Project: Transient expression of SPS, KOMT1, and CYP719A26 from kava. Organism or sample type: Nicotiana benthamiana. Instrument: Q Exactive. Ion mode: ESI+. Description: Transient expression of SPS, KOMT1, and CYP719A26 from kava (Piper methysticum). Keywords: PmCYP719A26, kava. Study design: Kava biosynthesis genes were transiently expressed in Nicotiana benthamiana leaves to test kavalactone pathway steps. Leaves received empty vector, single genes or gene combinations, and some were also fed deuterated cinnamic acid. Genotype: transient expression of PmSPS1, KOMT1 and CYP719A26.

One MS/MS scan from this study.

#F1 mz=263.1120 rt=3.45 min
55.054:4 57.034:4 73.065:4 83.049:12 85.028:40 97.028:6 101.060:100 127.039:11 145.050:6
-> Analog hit: 4,4-dimethyl-3-[(2S,3R,4S,5S,6R)-3,4,5-trihydroxy-6-(hydroxymethyl)oxan-2-yl]oxyoxolan-2-one | CC1(C)COC(=O)C1OC1OC(CO)C(O)C(O)C1O | [M+H]+ | delta -30.0106 | -CH2O. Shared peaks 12, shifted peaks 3. That gives C11H18O7 ([M+H]+). The link is tentative.
Peaks:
- m/z 145.050 C6H9O4+ loss of C5H10O3
- m/z 127.039 C6H7O3+ loss of C5H12O4
- m/z 101.060 C5H9O2+ loss of C6H10O5
- m/z 97.028 C5H5O2+ loss of C6H14O5
- m/z 85.028 C4H5O2+ loss of C7H14O5
- m/z 83.049 C5H7O+ loss of C6H12O6
- m/z 57.034 C3H5O+
- m/z 55.054 C4H7+
